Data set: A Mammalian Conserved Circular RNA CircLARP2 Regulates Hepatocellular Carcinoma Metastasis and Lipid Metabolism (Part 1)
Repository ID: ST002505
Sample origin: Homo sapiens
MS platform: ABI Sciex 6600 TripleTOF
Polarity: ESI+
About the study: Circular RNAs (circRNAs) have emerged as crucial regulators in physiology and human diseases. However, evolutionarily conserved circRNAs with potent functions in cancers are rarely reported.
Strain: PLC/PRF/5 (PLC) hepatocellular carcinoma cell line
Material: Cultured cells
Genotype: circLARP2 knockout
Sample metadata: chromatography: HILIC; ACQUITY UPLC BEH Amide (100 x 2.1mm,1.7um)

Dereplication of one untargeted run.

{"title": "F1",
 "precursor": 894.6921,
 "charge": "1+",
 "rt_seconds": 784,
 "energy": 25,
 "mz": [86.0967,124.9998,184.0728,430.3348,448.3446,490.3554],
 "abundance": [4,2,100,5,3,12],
 "assignment": ["","","C5H15NO4P+","","",""]}
Call: Level 3: PC 44:4 | C52H96NO8P | [M+H]+.

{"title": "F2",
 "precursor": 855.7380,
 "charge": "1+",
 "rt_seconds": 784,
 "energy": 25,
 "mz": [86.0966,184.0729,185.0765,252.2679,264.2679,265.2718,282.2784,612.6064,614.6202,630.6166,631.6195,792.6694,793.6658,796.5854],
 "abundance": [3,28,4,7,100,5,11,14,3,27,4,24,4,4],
 "assignment": ["","C9H12O4+•","","C17H34N+","C18H34N+","","C18H36NO+","","","","","C48H90NO7+","C47H89N2O7+",""]}
Call: Ion C50H99N2O8+, likely [M+NH4]+ of C50H95NO8; structure open. Class: Sphingolipids. Estimated probability 0.91.

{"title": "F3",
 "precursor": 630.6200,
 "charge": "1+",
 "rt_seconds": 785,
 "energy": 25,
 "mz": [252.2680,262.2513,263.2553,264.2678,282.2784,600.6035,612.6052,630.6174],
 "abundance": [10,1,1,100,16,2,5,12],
 "assignment": ["C17H34N+","","","C18H34N+","C18H36NO+","","","C42H80NO2+ precursor"]}
Call: Ion C42H80NO2+, likely [M+H-H2O]+ of C42H81NO3; structure open. Class: Sphingolipids. Estimated probability 0.99.

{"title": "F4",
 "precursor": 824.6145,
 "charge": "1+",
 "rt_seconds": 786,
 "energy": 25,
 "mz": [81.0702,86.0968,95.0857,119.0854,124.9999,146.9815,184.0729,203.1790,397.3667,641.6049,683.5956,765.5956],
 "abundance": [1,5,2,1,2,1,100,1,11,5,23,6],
 "assignment": ["","C5H12N+","","","","","C5H15NO4P+","","C25H49O3+","","C45H79O4+",""]}
Call: Ion formula C47H87NO8P+; adduct and structure open. Class: Glycerophospholipids. Estimated probability 0.97.

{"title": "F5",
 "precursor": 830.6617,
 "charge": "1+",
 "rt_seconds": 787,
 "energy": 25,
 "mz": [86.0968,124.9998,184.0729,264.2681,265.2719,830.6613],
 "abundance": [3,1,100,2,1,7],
 "assignment": ["","","C5H15NO4P+","","","C47H93NO8P+ precursor"]}
Call: PC 39:1, C47H92NO8P, [M+H]+; phosphatidylcholine by its class-specific fragments.

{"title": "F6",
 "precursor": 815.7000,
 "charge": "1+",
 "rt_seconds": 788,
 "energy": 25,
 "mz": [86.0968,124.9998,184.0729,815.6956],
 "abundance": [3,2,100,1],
 "assignment": ["","","C5H15NO4P+","C47H96N2O6P+ precursor"]}
Call: [M+H]+ of SM 42:1;O2, C47H95N2O6P. Estimated probability 0.91.

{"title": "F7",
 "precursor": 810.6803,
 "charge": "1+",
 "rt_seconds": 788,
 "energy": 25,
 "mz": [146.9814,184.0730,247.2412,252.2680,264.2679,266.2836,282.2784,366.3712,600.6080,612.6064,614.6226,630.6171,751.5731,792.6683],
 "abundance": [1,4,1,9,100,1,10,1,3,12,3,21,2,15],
 "assignment": ["","","","C17H34N+","C18H34N+","","C18H36NO+","","","C42H78NO+","","C42H80NO2+","",""]}
Call: [M+H]+ of HexCer 18:1;O2/24:1, C48H91NO8 (rule-based lipid annotation).

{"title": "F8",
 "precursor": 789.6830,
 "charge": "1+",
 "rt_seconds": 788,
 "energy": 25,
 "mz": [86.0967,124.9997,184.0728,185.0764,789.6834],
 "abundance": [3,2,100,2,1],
 "assignment": ["","","C5H15NO4P+","","C45H94N2O6P+ precursor"]}
Call: Ion C45H94N2O6P+, likely [M+H]+ of C45H93N2O6P; structure open. Class: Sphingolipids. Estimated probability 0.97.
